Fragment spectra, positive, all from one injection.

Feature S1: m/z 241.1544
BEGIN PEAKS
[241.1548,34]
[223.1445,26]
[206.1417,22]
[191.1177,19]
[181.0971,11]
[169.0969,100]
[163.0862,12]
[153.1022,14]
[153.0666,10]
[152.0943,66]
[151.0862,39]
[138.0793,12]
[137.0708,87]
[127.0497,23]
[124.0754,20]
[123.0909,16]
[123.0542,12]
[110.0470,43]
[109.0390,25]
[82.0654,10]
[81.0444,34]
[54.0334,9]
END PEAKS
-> Peaks explained: 169.0969 C8H13N2O2+, 151.0862 C8H11N2O+, 137.0708 C7H9N2O+. C12H21N2O3+; most likely C12H20N2O3 as [M+H]+. No structure assigned. tR 349 s.
Chance of each structure for C12H20N2O3 [M+H]+: 0.19 Neohydroxyaspergillic Acid, CC(C)Cc1ncc(C(O)C(C)C)n(O)c1=O; 0.16 CCC(C)(O)c1cnc(CC(C)C)c(=O)n1O; 0.65 other

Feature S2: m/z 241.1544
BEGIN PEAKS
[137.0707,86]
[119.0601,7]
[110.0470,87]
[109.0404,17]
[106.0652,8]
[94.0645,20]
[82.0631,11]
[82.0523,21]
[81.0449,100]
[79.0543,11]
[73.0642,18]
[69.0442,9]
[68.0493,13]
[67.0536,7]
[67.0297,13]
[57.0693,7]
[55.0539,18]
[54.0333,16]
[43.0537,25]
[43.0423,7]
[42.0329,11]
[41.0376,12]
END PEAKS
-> Fragment formulas: 137.0707 C7H9N2O+, 81.0449 C4H5N2+, 43.0537 C3H7+. C12H21N2O3+; most likely C12H20N2O3 as [M+H]+. No structure assigned. Likely class: Diazines. tR 349 s.
Chance of each structure for C12H20N2O3 [M+H]+: 0.23 CCC(C)(O)c1cnc(CC(C)C)c(=O)n1O; 0.19 Neohydroxyaspergillic Acid, CC(C)Cc1ncc(C(O)C(C)C)n(O)c1=O; 0.58 other

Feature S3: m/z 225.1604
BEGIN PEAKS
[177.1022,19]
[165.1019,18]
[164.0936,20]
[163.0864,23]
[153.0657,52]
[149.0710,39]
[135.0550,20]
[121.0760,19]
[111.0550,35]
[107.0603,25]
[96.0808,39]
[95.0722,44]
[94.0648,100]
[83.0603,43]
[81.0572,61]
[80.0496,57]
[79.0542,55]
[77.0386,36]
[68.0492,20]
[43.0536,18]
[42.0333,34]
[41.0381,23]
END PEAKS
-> Fragments: 153.0657 C7H9N2O2+, 94.0648 C6H8N+, 80.0496 C5H6N+, 79.0542 C6H7+. The ion is C12H21N2O2+. Likely class: Diazines. tR 349 s.

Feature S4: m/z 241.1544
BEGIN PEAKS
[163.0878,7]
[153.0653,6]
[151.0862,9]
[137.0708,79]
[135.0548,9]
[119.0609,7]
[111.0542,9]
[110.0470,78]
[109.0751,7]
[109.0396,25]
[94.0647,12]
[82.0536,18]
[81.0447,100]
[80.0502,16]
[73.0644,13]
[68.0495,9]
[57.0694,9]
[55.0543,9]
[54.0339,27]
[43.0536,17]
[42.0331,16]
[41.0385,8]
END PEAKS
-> Peaks explained: 137.0708 C7H9N2O+, 109.0396 C5H5N2O+, 81.0447 C4H5N2+, 80.0502 C5H6N+, 54.0339 C3H4N+, 43.0536 C3H7+. C12H21N2O3+; most likely C12H20N2O3 as [M+H]+. No structure assigned. Likely class: Diazines. tR 356 s.
Chance of each structure for C12H20N2O3 [M+H]+: 0.23 CCC(C)(O)c1cnc(CC(C)C)c(=O)n1O; 0.19 Neohydroxyaspergillic Acid, CC(C)Cc1ncc(C(O)C(C)C)n(O)c1=O; 0.58 other

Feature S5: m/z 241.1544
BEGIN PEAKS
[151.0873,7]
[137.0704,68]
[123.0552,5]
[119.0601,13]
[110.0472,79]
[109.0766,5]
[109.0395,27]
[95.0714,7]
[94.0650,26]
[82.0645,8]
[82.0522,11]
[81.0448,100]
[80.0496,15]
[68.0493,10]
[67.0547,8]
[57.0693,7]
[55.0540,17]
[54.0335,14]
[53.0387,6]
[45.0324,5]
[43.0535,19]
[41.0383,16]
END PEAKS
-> Assigned ions: 137.0704 C7H9N2O+, 109.0395 C5H5N2O+, 94.0650 C6H8N+, 81.0448 C4H5N2+, 55.0540 C4H7+, 43.0535 C3H7+. C12H21N2O3+; most likely C12H20N2O3 as [M+H]+. No structure assigned. tR 358 s.
Chance of each structure for C12H20N2O3 [M+H]+: 0.23 CCC(C)(O)c1cnc(CC(C)C)c(=O)n1O; 0.19 Neohydroxyaspergillic Acid, CC(C)Cc1ncc(C(O)C(C)C)n(O)c1=O; 0.58 other

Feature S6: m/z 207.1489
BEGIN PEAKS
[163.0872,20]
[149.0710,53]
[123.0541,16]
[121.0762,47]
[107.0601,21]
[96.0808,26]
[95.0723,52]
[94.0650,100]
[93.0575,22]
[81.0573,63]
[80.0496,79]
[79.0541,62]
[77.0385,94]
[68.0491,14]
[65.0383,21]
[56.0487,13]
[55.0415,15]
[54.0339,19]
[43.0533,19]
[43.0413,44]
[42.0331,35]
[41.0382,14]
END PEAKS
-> Fragments: 94.0650 C6H8N+, 77.0385 C6H5+. C12H19N2O+; most likely C12H18N2O as [M+H]+. No structure assigned. Likely class: Diazines. tR 354 s.
Chance of each structure for C12H18N2O [M+H]+: 0.15 Monarubin A, C=C(CC)c1cnc(CC(C)C)c(=O)[nH]1; 0.85 other

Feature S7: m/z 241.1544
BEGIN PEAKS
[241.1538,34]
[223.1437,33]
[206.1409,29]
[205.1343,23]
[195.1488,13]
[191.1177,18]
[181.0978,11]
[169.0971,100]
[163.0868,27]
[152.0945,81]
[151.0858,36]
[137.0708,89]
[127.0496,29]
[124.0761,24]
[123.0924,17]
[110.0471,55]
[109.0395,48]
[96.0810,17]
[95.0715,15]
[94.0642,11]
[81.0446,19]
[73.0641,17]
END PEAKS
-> Fragments: 223.1437 C12H19N2O2+, 169.0971 C8H13N2O2+, 151.0858 C8H11N2O+, 137.0708 C7H9N2O+, 127.0496 C5H7N2O2+, 109.0395 C5H5N2O+. C12H21N2O3+; most likely C12H20N2O3 as [M+H]+. No structure assigned. tR 350 s.
Chance of each structure for C12H20N2O3 [M+H]+: 0.19 Neohydroxyaspergillic Acid, CC(C)Cc1ncc(C(O)C(C)C)n(O)c1=O; 0.16 CCC(C)(O)c1cnc(CC(C)C)c(=O)n1O; 0.65 other

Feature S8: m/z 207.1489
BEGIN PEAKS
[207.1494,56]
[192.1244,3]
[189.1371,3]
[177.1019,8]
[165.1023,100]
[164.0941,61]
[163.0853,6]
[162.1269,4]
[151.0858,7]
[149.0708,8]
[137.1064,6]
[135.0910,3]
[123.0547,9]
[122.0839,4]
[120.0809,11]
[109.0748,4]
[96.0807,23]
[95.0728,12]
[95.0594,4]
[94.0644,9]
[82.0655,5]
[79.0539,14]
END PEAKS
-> The ion is C12H19N2O+. tR 351 s.

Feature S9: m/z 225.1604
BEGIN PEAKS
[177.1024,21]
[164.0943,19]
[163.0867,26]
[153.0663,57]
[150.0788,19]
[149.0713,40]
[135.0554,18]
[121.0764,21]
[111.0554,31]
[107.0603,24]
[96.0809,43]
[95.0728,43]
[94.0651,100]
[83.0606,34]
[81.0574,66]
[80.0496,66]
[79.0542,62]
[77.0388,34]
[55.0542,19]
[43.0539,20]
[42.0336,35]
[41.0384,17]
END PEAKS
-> Peaks explained: 94.0651 C6H8N+, 80.0496 C5H6N+, 79.0542 C6H7+. The ion is C12H21N2O2+. Likely class: Diazines. tR 350 s.

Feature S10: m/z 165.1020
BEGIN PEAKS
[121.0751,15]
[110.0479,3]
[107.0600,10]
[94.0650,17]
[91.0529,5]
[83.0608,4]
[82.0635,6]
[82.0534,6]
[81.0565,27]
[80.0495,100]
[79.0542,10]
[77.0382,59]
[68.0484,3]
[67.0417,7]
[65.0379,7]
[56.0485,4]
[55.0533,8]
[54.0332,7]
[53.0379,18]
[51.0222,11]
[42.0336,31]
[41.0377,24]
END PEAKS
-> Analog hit: 1,5,6,7-tetrahydro-4h-indol-4-one | O=C1CCCc2[nH]ccc21 | [M+H]+ | delta +29.0265 | +CH3N. Ion C9H13N2O+, neutral C9H12N2O. Treat the relationship as a lead only. May be an in-source fragment of S8. tR 352 s.

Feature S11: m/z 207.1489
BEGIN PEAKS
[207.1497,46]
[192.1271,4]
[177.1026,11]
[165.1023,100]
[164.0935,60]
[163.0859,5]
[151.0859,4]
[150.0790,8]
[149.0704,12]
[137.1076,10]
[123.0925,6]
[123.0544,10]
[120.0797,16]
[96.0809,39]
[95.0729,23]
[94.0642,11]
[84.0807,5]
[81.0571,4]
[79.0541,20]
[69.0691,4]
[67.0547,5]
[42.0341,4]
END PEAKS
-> Main product ions: 177.1026 C10H13N2O+, 165.1023 C9H13N2O+, 149.0704 C8H9N2O+, 120.0797 C8H10N+, 96.0809 C6H10N+, 79.0541 C6H7+. C12H19N2O+; most likely C12H18N2O as [M+H]+. No structure assigned. tR 354 s.
Chance of each structure for C12H18N2O [M+H]+: 0.14 Monarubin A, C=C(CC)c1cnc(CC(C)C)c(=O)[nH]1; 0.86 other

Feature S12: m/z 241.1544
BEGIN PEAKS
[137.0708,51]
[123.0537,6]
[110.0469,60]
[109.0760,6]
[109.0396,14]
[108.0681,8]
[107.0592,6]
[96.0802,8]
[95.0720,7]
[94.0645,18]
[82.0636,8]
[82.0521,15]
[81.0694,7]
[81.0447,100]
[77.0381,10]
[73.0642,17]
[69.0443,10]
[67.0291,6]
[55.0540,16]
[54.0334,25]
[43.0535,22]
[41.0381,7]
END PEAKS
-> Peaks explained: 137.0708 C7H9N2O+, 81.0447 C4H5N2+. C12H21N2O3+; most likely C12H20N2O3 as [M+H]+. No structure assigned. tR 357 s.
Chance of each structure for C12H20N2O3 [M+H]+: 0.23 CCC(C)(O)c1cnc(CC(C)C)c(=O)n1O; 0.19 Neohydroxyaspergillic Acid, CC(C)Cc1ncc(C(O)C(C)C)n(O)c1=O; 0.58 other

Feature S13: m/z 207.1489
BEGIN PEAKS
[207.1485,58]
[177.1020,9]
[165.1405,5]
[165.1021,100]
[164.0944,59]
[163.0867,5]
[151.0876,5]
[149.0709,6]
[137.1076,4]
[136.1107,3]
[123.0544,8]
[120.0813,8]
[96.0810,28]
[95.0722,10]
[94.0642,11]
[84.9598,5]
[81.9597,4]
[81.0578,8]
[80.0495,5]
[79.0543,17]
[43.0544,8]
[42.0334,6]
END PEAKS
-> Peaks explained: 165.1021 C9H13N2O+, 96.0810 C6H10N+, 79.0543 C6H7+. C12H19N2O+; most likely C12H18N2O as [M+H]+. No structure assigned. tR 355 s.
Chance of each structure for C12H18N2O [M+H]+: 0.14 Monarubin A, C=C(CC)c1cnc(CC(C)C)c(=O)[nH]1; 0.86 other

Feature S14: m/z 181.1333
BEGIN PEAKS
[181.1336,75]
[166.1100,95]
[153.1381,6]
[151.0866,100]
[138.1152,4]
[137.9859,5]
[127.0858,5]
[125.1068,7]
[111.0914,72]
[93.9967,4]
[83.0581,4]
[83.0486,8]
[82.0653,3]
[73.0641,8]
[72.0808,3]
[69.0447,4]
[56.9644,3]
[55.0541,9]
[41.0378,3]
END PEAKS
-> Assigned ions: 151.0866 C8H11N2O+, 111.0914 C6H11N2+, 55.0541 C4H7+. The ion is C10H17N2O+. tR 359 s.

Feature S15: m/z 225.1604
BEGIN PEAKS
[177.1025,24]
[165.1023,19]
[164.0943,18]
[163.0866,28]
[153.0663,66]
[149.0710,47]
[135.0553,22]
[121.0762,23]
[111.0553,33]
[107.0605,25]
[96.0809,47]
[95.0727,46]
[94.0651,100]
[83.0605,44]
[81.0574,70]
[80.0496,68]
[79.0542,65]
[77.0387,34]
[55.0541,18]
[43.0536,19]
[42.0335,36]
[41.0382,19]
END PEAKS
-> Peaks explained: 94.0651 C6H8N+, 80.0496 C5H6N+. The ion is C12H21N2O2+. Likely class: Diazines. tR 353 s.

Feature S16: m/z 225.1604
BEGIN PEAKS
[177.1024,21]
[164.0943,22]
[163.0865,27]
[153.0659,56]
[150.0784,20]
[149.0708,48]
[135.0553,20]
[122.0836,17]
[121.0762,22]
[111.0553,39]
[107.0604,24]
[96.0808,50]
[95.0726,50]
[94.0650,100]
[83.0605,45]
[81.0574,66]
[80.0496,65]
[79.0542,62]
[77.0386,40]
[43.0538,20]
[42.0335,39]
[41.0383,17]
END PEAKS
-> Fragments: 94.0650 C6H8N+, 80.0496 C5H6N+, 79.0542 C6H7+. The ion is C12H21N2O2+. Likely class: Diazines. tR 352 s.

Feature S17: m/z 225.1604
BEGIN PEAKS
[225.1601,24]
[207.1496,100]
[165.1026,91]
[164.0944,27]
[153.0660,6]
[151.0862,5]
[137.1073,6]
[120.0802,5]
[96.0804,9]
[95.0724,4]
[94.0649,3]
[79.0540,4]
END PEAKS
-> C12H21N2O2+; most likely C12H20N2O2 as [M+H]+. No structure assigned. Likely class: Diazines. tR 358 s.
Chance of each structure for C12H20N2O2 [M+H]+: 0.24 6-(2-hydroxybutan-2-yl)-3-(2-methylpropyl)-1H-pyrazin-2-one, CCC(C)(O)c1cnc(CC(C)C)c(=O)[nH]1; 0.05 Neoaspergillic acid, CC(C)Cc1ncc(CC(C)C)[n+]([O-])c1O; 0.04 Aspergillic acid, CCC(C)c1cnc(CC(C)C)c(=O)n1O; 0.67 other

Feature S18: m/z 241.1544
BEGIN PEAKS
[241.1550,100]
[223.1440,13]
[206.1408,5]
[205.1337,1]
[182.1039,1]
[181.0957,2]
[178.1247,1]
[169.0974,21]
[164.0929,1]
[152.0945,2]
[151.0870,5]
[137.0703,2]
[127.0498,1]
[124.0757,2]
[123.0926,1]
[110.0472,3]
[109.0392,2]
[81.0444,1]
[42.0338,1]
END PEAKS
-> Assigned ions: 223.1440 C12H19N2O2+, 169.0974 C8H13N2O2+, 151.0870 C8H11N2O+. C12H21N2O3+; most likely C12H20N2O3 as [M+H]+. No structure assigned. Likely class: Diazines. tR 358 s.
Chance of each structure for C12H20N2O3 [M+H]+: 0.29 CC(C)Cc1ncc(C(O)C(C)C)[n+]([O-])c1O; 0.14 CCC(C)(O)c1cnc(CC(C)C)c(=O)n1O; 0.57 other

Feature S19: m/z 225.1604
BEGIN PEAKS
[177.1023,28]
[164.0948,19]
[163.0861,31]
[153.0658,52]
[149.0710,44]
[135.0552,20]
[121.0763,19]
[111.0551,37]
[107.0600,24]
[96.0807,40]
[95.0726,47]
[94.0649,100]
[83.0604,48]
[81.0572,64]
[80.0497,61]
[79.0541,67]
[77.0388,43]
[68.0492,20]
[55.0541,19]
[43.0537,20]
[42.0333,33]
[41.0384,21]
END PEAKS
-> Fragment formulas: 94.0649 C6H8N+, 79.0541 C6H7+. The ion is C12H21N2O2+. Likely class: Diazines. tR 358 s.

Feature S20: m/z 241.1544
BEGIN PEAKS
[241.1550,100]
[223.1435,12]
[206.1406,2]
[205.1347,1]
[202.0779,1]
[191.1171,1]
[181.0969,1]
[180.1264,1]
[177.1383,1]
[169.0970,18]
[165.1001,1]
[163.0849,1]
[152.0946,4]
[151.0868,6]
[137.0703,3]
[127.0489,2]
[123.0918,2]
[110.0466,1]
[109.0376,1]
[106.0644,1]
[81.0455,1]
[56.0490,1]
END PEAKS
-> Peaks explained: 223.1435 C12H19N2O2+, 169.0970 C8H13N2O2+, 151.0868 C8H11N2O+. C12H21N2O3+; most likely C12H20N2O3 as [M+H]+. No structure assigned. Likely class: Diazines. tR 356 s.
Chance of each structure for C12H20N2O3 [M+H]+: 0.29 CC(C)Cc1ncc(C(O)C(C)C)[n+]([O-])c1O; 0.14 CCC(C)(O)c1cnc(CC(C)C)c(=O)n1O; 0.57 other

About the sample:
Organism or sample type: Aspergillus section Flavi
Acquired on: Agilent Quadrupole Time-of-Flight LC/MS
Preparation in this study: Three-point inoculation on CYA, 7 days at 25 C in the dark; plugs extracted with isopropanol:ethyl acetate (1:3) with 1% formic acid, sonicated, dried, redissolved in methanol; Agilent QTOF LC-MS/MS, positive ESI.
Sample metadata: extract: isopropanol:ethyl acetate (1:3) with 1% formic acid; material: agar culture plugs; time: 7 days; medium: Czapek yeast agar (CYA)
Study: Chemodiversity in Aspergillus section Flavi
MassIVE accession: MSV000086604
